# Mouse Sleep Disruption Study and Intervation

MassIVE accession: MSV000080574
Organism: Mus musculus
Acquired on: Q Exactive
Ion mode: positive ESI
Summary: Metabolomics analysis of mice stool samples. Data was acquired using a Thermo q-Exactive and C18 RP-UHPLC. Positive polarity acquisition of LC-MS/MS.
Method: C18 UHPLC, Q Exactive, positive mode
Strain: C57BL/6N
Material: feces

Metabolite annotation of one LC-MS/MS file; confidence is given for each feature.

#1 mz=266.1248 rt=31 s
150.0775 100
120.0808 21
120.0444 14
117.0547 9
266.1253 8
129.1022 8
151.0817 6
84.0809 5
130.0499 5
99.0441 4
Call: C11H16N5O3+; most likely C11H15N5O3 as [M+H]+. No structure assigned. Class: Purine nucleosides.
Fragment ions: 84.0809 C5H10N+; 99.0441 C5H7O2+; 117.0547 C5H9O3+; 120.0444 C7H6NO+; 120.0808 C8H10N+; 129.1022 C6H13N2O+; 130.0499 C5H8NO3+; 150.0775 C6H8N5+; 266.1253 C11H16N5O3+ (precursor)

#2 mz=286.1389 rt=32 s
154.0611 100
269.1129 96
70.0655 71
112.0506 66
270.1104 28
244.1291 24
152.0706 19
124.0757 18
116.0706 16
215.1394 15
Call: C12H20N3O5+ fits the precursor and fragments; [M+H]+ of C12H19N3O5. Structure not assigned.
Fragment ions: 70.0655 C4H8N+; 112.0506 C4H6N3O+; 116.0706 C5H10NO2+; 124.0757 C7H10NO+; 152.0706 C8H10NO2+; 154.0611 C6H8N3O2+; 215.1394 C10H19N2O3+ (C2HNO2 lost); 244.1291 C10H18N3O4+ (C2H2O lost); 269.1129 C12H17N2O5+ (NH3 lost)

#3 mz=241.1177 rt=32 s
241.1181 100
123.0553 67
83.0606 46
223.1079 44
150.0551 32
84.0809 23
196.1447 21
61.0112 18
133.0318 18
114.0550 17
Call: C11H17N2O4+; most likely C11H16N2O4 as [M+H]+. No structure assigned.
Fragment ions: 83.0606 C4H7N2+; 84.0809 C5H10N+; 114.0550 C5H8NO2+; 123.0553 C6H7N2O+; 150.0551 C8H8NO2+ (C3H9NO2 lost); 223.1079 C11H15N2O3+ (H2O lost); 241.1181 C11H17N2O4+ (precursor)

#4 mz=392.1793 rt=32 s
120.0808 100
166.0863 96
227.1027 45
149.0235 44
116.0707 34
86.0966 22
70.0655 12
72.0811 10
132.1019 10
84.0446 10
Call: C19H26N3O6+; most likely C19H25N3O6 as [M+H]+. No structure assigned.
Fragment ions: 70.0655 C4H8N+; 72.0811 C4H10N+; 84.0446 C4H6NO+; 86.0966 C5H12N+; 116.0707 C5H10NO2+; 120.0808 C8H10N+; 132.1019 C6H14NO2+; 149.0235 C8H5O3+; 166.0863 C9H12NO2+; 227.1027 C10H15N2O4+
Ranked candidates for C19H25N3O6 [M+H]+: Glu-Phe-Pro, NC(CCC(=O)O)C(=O)NC(Cc1ccccc1)C(=O)N1CCCC1C(=O)O 0.10; something else 0.90

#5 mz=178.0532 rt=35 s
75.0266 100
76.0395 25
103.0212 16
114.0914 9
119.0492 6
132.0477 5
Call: Ion formula C6H12NO3S+; adduct and structure open. Class: Carboxylic acids and derivatives.
Fragment ions: 75.0266 C3H7S+; 76.0395 C2H6NO2+; 103.0212 C4H7OS+ (C2H5NO2 lost); 114.0914 C6H12NO+ (O2S lost); 132.0477 C5H10NOS+ (CH2O2 lost)

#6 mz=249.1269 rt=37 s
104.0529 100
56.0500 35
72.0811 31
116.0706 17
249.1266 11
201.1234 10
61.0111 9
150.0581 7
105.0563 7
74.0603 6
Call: Tentative: met-val (C10H20N2O3S, [M+H]+), CSCCC(N)C(=O)NC(C(=O)O)C(C)C, or a close isomer. Belongs to Carboxylic acids and derivatives.
Fragment ions: 56.0500 C3H6N+; 61.0111 C2H5S+; 72.0811 C4H10N+; 74.0603 C3H8NO+; 104.0529 C4H10NS+; 116.0706 C5H10NO2+; 201.1234 C9H17N2O3+ (CH4S lost); 249.1266 C10H21N2O3S+ (precursor)

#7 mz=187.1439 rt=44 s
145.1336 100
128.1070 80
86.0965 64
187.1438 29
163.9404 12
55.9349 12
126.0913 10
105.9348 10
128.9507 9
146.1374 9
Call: C9H18N2O2, [M+H]+: N-(5-acetamidopentyl)acetamide or an isomer (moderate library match). CC(=O)NCCCCCNC(C)=O. Compound class: Organic acids and derivatives / Carboxylic acids and derivatives.
Fragment ions: 86.0965 C5H12N+; 126.0913 C7H12NO+ (C2H7NO lost); 128.1070 C7H14NO+ (C2H5NO lost); 145.1336 C7H17N2O+ (C2H2O lost); 187.1438 C9H19N2O2+ (precursor)

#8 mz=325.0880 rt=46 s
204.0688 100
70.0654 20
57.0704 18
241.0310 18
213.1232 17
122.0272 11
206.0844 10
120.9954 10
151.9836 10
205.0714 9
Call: C11H21N2O5S2+; most likely C11H20N2O5S2 as [M+H]+. No structure assigned. Class: Carboxylic acids and derivatives.
Fragment ions: 57.0704 C4H9+; 70.0654 C4H8N+; 120.9954 C3H5O3S+; 122.0272 C3H8NO2S+; 151.9836 C3H6NO2S2+; 204.0688 C8H14NO3S+; 206.0844 C8H16NO3S+; 213.1232 C10H17N2O3+; 241.0310 C6H13N2O4S2+ (C5H8O lost)
Ranked candidates for C11H20N2O5S2 [M+H]+: CCCCC(=O)NC(CSSCC(N)C(=O)O)C(=O)O (in silico) 0.22; something else 0.78

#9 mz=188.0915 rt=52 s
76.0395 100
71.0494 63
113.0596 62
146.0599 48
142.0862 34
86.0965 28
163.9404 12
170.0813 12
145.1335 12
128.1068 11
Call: C8H14NO4+; most likely C8H13NO4 as [M+H]+. No structure assigned. Class: Carboxylic acids and derivatives.
Fragment ions: 71.0494 C4H7O+; 76.0395 C2H6NO2+; 86.0965 C5H12N+; 113.0596 C6H9O2+ (C2H5NO2 lost); 142.0862 C7H12NO2+ (CH2O2 lost); 170.0813 C8H12NO3+ (H2O lost)
Ranked candidates for C8H13NO4 [M+H]+: CCCC(=O)CC(=O)NCC(=O)O (in silico) 0.21; something else 0.79

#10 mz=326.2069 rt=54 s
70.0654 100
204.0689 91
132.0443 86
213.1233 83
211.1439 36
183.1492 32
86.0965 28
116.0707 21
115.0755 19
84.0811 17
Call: C16H28N3O4+; most likely C16H27N3O4 as [M+H]+. No structure assigned. Class: Polypeptides.
Fragment ions: 70.0654 C4H8N+; 84.0811 C5H10N+; 86.0965 C5H12N+; 115.0755 C6H11O2+; 116.0707 C5H10NO2+; 132.0443 C8H6NO+; 183.1492 C10H19N2O+; 211.1439 C11H19N2O2+; 213.1233 C10H17N2O3+
Ranked candidates for C16H27N3O4 [M+H]+: Ile-Pro-Pro, CCC(C)C(N)C(=O)N1CCCC1C(=O)N1CCCC1C(=O)O 0.45; Leu-Pro-Pro, CC(C)CC(N)C(=O)N1CCCC1C(=O)N1CCCC1C(=O)O 0.34; Pro-Ile-Pro, CCC(C)C(NC(=O)C1CCCN1)C(=O)N1CCCC1C(=O)O 0.03; something else 0.18

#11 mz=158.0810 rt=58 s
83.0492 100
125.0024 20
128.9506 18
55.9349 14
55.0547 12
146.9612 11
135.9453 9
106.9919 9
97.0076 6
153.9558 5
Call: Ion formula C7H12NO3+; adduct and structure open.
Fragment ions: 55.0547 C4H7+; 83.0492 C5H7O+ (C2H5NO2 lost)

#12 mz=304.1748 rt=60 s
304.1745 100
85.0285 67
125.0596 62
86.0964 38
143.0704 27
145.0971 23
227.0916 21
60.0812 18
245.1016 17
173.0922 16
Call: CAR 7:1;O2, C14H25NO6, [M+H]+; acylcarnitine by its class-specific fragments.
Fragment ions: 60.0812 C3H10N+; 85.0285 C4H5O2+; 86.0964 C5H12N+; 125.0596 C7H9O2+; 143.0704 C7H11O3+; 227.0916 C11H15O5+ (C3H11NO lost); 245.1016 C11H17O6+ (C3H9N lost); 304.1745 C14H26NO6+ (precursor)

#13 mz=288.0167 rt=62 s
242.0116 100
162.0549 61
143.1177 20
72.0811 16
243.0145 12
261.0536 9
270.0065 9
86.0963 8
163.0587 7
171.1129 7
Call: C10H10NO7S+; most likely C10H9NO7S as [M+H]+. No structure assigned.
Fragment ions: 162.0549 C9H8NO2+; 242.0116 C9H8NO5S+ (CH2O2 lost); 270.0065 C10H8NO6S+ (H2O lost)
Ranked candidates for C10H9NO7S [M+H]+: O=C(O)CC1C(=O)Nc2ccc(OS(=O)(=O)O)cc21 (in silico) 0.11; something else 0.89

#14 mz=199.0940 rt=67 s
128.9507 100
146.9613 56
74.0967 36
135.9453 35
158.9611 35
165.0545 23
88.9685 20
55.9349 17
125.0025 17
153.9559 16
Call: No confident match or formula.

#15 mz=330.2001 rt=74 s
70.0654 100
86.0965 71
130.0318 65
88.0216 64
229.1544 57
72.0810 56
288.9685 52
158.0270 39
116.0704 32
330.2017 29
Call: C15H28N3O5+; most likely C15H27N3O5 as [M+H]+. No structure assigned.
Fragment ions: 70.0654 C4H8N+; 72.0810 C4H10N+; 86.0965 C5H12N+; 116.0704 C5H10NO2+; 229.1544 C11H21N2O3+; 330.2017 C15H28N3O5+ (precursor)

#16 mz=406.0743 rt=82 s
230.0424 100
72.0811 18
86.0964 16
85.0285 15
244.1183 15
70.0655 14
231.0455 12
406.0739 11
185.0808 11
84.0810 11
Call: C16H17NNaO10+; most likely C16H17NO10 as [M+Na]+. No structure assigned. Class: Organooxygen compounds. This ion alone may not settle the call.
Fragment ions: 70.0655 C4H8N+; 72.0811 C4H10N+; 84.0810 C5H10N+; 85.0285 C4H5O2+; 86.0964 C5H12N+; 185.0808 C9H13O4+; 230.0424 C10H9NNaO4+; 406.0739 C16H17NNaO10+ (precursor)

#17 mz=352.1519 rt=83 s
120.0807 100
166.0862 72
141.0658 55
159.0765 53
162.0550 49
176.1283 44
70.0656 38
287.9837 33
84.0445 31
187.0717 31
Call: C16H22N3O6+; most likely C16H21N3O6 as [M+H]+. No structure assigned.
Fragment ions: 70.0656 C4H8N+; 84.0445 C4H6NO+; 120.0807 C8H10N+; 141.0658 C6H9N2O2+; 159.0765 C6H11N2O3+; 162.0550 C9H8NO2+; 166.0862 C9H12NO2+; 176.1283 C8H18NO3+; 187.0717 C7H11N2O4+
Ranked candidates for C16H21N3O6 [M+H]+: Gly-Glu-Phe, NCC(=O)NC(CCC(=O)O)C(=O)NC(Cc1ccccc1)C(=O)O 0.30; Glu-Gly-Phe, NC(CCC(=O)O)C(=O)NCC(=O)NC(Cc1ccccc1)C(=O)O 0.05; something else 0.65

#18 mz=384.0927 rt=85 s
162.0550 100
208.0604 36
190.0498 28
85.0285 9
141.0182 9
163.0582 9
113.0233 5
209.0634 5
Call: C16H18NO10+; most likely C16H17NO10 as [M+H]+. No structure assigned. Class: Organooxygen compounds.
Fragment ions: 85.0285 C4H5O2+; 113.0233 C5H5O3+; 141.0182 C6H5O4+; 162.0550 C9H8NO2+; 190.0498 C10H8NO3+; 208.0604 C10H10NO4+

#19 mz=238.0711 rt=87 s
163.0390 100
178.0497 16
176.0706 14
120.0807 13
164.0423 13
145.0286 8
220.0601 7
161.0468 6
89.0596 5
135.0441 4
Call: C11H12NO5+; most likely C11H11NO5 as [M+H]+. No structure assigned.
Fragment ions: 120.0807 C8H10N+; 135.0441 C8H7O2+; 145.0286 C9H5O2+ (C2H7NO3 lost); 163.0390 C9H7O3+ (C2H5NO2 lost); 176.0706 C10H10NO2+ (CH2O3 lost); 178.0497 C9H8NO3+ (C2H4O2 lost); 220.0601 C11H10NO4+ (H2O lost)
Ranked candidates for C11H11NO5 [M+H]+: O=C(O)CNC(=O)C=Cc1ccc(O)c(O)c1 0.28; something else 0.72

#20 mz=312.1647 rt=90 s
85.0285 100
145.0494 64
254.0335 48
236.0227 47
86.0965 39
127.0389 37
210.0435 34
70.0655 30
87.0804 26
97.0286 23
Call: Ion formula C12H26NO8+; adduct and structure open.
Fragment ions: 85.0285 C4H5O2+; 87.0804 C5H11O+; 97.0286 C5H5O2+; 127.0389 C6H7O3+; 145.0494 C6H9O4+

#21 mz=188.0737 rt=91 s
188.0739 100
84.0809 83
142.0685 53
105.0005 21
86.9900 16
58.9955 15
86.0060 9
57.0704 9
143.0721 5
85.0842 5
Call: Ion formula C8H14NO2S+; adduct and structure open. Class: Carboxylic acids and derivatives.
Fragment ions: 57.0704 C4H9+; 58.9955 C2H3S+; 84.0809 C5H10N+; 86.0060 C3H4NS+; 86.9900 C3H3OS+; 105.0005 C3H5O2S+ (C5H9N lost); 142.0685 C7H12NS+ (CH2O2 lost); 188.0739 C8H14NO2S+ (precursor)

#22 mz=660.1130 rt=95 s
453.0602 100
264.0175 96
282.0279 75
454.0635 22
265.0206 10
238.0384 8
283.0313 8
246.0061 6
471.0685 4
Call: No confident match or formula.

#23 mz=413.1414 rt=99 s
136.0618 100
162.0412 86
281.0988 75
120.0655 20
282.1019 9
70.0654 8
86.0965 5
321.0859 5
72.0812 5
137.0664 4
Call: Level 2: N6-Threonylcarbamoyladenosine | C15H20N6O8 | [M+H]+ | CC(O)C(NC(=O)Nc1ncnc2c1ncn2C1OC(CO)C(O)C1O)C(=O)O. Class: Nucleosides, nucleotides, and analogues > Purine nucleosides.
Fragment ions: 120.0655 C4H10NO3+; 136.0618 C5H6N5+ protonated adenine; 162.0412 C6H4N5O+; 281.0988 C10H13N6O4+

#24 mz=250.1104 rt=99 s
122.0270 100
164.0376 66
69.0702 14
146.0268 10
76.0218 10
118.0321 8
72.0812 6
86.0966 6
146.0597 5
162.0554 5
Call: C10H20NO4S+; most likely C10H19NO4S as [M+H]+. No structure assigned. Class: Carboxylic acids and derivatives.
Fragment ions: 69.0702 C5H9+; 72.0812 C4H10N+; 76.0218 C2H6NS+; 86.0966 C5H12N+; 118.0321 C4H8NOS+; 122.0270 C3H8NO2S+; 146.0268 C5H8NO2S+; 146.0597 C9H8NO+; 164.0376 C5H10NO3S+ (C5H10O lost)
Ranked candidates for C10H19NO4S [M+H]+: N-acetylfelinine*, CC(=O)NC(CSC(C)(C)CCO)C(=O)O 0.17; CC(=O)NC(CSCCC(C)(C)O)C(=O)O 0.04; something else 0.79

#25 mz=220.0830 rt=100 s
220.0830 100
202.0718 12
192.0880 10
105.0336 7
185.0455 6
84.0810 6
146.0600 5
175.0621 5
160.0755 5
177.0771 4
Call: C9H10N5O2+; most likely C9H9N5O2 as [M+H]+. No structure assigned. Class: Pteridines and derivatives.
Fragment ions: 175.0621 C8H7N4O+ (CH3NO lost); 177.0771 C8H9N4O+ (HNCO lost); 185.0455 C9H5N4O+ (H2O + NH3 lost); 192.0880 C8H10N5O+ (CO lost); 202.0718 C9H8N5O+ (H2O lost); 220.0830 C9H10N5O2+ (precursor)
Ranked candidates for C9H9N5O2 [M+H]+: 2-amino-6-propanoyl-3H-pteridin-4-one, CCC(=O)c1cnc2nc(N)[nH]c(=O)c2n1 0.29; 2-amino-7-propanoyl-3H-pteridin-4-one, CCC(=O)c1cnc2c(=O)[nH]c(N)nc2n1 0.04; Nc1nc2n[nH]c(CC#CCO)c2c(=O)[nH]1 0.04; 2-amino-6-[(E)-prop-1-enyl]-3,8-dihydropteridine-4,7-dione, CC=Cc1nc2c(=O)[nH]c(N)nc2[nH]c1=O 0.04; something else 0.59

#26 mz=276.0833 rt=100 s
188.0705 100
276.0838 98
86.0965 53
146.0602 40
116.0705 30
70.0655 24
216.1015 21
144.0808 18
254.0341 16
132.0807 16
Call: C12H15NNaO5+; most likely C12H15NO5 as [M+Na]+. No structure assigned. Class: Carboxylic acids and derivatives. This ion alone may not settle the call.
Fragment ions: 70.0655 C4H8N+; 86.0965 C5H12N+; 116.0705 C5H10NO2+; 132.0807 C9H10N+; 144.0808 C10H10N+; 146.0602 C9H8NO+; 188.0705 C11H10NO2+ (CH5NaO3 lost); 276.0838 C12H15NNaO5+ (precursor)

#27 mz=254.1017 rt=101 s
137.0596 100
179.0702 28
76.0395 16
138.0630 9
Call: C12H16NO5+; most likely C12H15NO5 as [M+H]+. No structure assigned. Class: Carboxylic acids and derivatives.
Fragment ions: 76.0395 C2H6NO2+; 137.0596 C8H9O2+; 179.0702 C10H11O3+ (C2H5NO2 lost)
Ranked candidates for C12H15NO5 [M+H]+: 2-[3-(4-hydroxy-3-methoxyphenyl)propanoylamino]acetic acid, COc1cc(CCC(=O)NCC(=O)O)ccc1O (in silico) 0.15; something else 0.85

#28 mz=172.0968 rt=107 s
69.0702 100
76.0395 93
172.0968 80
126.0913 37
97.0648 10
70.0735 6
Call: Ion formula C8H14NO3+; adduct and structure open. Class: Carboxylic acids and derivatives.
Fragment ions: 69.0702 C5H9+; 76.0395 C2H6NO2+ (C6H8O lost); 97.0648 C6H9O+ (C2H5NO2 lost); 126.0913 C7H12NO+ (CH2O2 lost); 172.0968 C8H14NO3+ (precursor)

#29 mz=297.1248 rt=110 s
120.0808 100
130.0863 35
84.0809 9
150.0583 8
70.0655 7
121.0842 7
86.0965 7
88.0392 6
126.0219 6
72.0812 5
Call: Level 3: C14H20N2O3S | [M+H]+ | H-Phe-Met-OH or isomer | CSCCC(NC(=O)C(N)Cc1ccccc1)C(=O)O. Class: Organic acids and derivatives > Carboxylic acids and derivatives.
Fragment ions: 70.0655 C4H8N+; 72.0812 C4H10N+; 84.0809 C5H10N+; 86.0965 C5H12N+; 120.0808 C8H10N+; 130.0863 C6H12NO2+; 150.0583 C5H12NO2S+

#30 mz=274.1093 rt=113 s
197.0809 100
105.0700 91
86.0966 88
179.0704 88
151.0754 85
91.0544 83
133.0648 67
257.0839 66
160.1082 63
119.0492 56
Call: Ion formula C12H20NO4S+; adduct and structure open.
Fragment ions: 86.0966 C5H12N+; 91.0544 C7H7+; 105.0700 C8H9+; 119.0492 C8H7O+; 133.0648 C9H9O+; 151.0754 C9H11O2+; 179.0704 C10H11O3+ (C2H9NOS lost); 197.0809 C10H13O4+ (C2H7NS lost); 257.0839 C12H17O4S+ (NH3 lost)

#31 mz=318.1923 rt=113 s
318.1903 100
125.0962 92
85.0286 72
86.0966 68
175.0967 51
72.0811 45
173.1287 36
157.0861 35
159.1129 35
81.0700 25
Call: [M+H]+ of CAR 8:1;O2, C15H27NO6 (rule-based lipid annotation).
Fragment ions: 72.0811 C4H10N+; 81.0700 C6H9+; 85.0286 C4H5O2+; 86.0966 C5H12N+; 125.0962 C8H13O+; 157.0861 C8H13O3+; 175.0967 C8H15O4+; 318.1903 C15H28NO6+ (precursor)

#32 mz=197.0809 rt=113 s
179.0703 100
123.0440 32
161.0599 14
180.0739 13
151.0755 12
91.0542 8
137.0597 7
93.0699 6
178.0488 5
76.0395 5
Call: Ion formula C10H13O4+; adduct and structure open.
Fragment ions: 91.0542 C7H7+; 93.0699 C7H9+; 123.0440 C7H7O2+ (C3H6O2 lost); 137.0597 C8H9O2+ (C2H4O2 lost); 151.0755 C9H11O2+ (CH2O2 lost); 161.0599 C10H9O2+ (2 H2O lost); 179.0703 C10H11O3+ (H2O lost)

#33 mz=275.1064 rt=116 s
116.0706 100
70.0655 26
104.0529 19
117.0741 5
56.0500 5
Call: C11H19N2O4S+; most likely C11H18N2O4S as [M+H]+. No structure assigned. Class: Carboxylic acids and derivatives.
Fragment ions: 56.0500 C3H6N+; 70.0655 C4H8N+; 104.0529 C4H10NS+; 116.0706 C5H10NO2+
Ranked candidates for C11H18N2O4S [M+H]+: CSCCC(NC=O)C(=O)N1CCCC1C(=O)O (in silico) 0.23; something else 0.77

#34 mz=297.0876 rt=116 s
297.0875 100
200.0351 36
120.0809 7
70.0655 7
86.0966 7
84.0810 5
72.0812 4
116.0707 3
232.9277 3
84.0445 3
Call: C11H18N2NaO4S+; most likely C11H18N2O4S as [M+Na]+. No structure assigned. Class: Carboxylic acids and derivatives. This ion alone may not settle the call.
Fragment ions: 70.0655 C4H8N+; 72.0812 C4H10N+; 84.0445 C4H6NO+; 84.0810 C5H10N+; 86.0966 C5H12N+; 116.0707 C5H10NO2+; 120.0809 C8H10N+; 200.0351 C6H11NNaO3S+ (C5H7NO lost); 297.0875 C11H18N2NaO4S+ (precursor)

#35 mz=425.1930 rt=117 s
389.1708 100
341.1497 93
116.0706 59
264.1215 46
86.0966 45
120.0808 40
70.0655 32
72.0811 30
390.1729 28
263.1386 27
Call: C20H29N2O8+; most likely C20H28N2O8 as [M+H]+. No structure assigned. Class: Carboxylic acids and derivatives.
Fragment ions: 70.0655 C4H8N+; 72.0811 C4H10N+; 86.0966 C5H12N+; 116.0706 C5H10NO2+; 120.0808 C8H10N+; 263.1386 C14H19N2O3+; 264.1215 C14H18NO4+; 341.1497 C19H21N2O4+ (CH8O4 lost); 389.1708 C20H25N2O6+ (2 H2O lost)
Ranked candidates for C20H28N2O8 [M+H]+: O=C(CNC(Cc1ccccc1)C(=O)N1CCCC1C(=O)O)C(O)C(O)C(O)CO (in silico) 0.13; O=C(O)C1CCCN1C(=O)C(Cc1ccccc1)NCC1(O)OC(CO)C(O)C1O (in silico) 0.04; something else 0.83

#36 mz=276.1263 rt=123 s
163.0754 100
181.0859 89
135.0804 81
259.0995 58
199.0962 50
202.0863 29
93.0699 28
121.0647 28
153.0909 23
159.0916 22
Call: Ion formula C12H22NO4S+; adduct and structure open.
Fragment ions: 93.0699 C7H9+; 121.0647 C8H9O+; 135.0804 C9H11O+; 153.0909 C9H13O2+; 163.0754 C10H11O2+; 181.0859 C10H13O3+ (C2H9NOS lost); 199.0962 C10H15O4+ (C2H7NS lost); 259.0995 C12H19O4S+ (NH3 lost)

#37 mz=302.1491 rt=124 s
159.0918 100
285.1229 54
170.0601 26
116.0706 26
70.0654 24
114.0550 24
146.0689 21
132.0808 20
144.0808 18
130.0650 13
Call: Tentative: trp-pro (C16H19N3O3, [M+H]+), NC(Cc1c[nH]c2ccccc12)C(=O)N1CCCC1C(=O)O, or a close isomer. Belongs to Carboxylic acids and derivatives.
Fragment ions: 132.0808 C9H10N+; 144.0808 C10H10N+; 159.0918 C10H11N2+; 170.0601 C11H8NO+; 285.1229 C16H17N2O3+ (NH3 lost)

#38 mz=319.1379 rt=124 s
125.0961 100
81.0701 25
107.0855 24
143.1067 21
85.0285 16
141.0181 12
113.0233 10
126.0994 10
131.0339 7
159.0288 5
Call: Ion formula C14H23O8+; adduct and structure open.
Fragment ions: 81.0701 C6H9+; 85.0285 C4H5O2+; 107.0855 C8H11+; 113.0233 C5H5O3+; 125.0961 C8H13O+; 131.0339 C5H7O4+; 141.0181 C6H5O4+; 143.1067 C8H15O2+; 159.0288 C6H7O5+
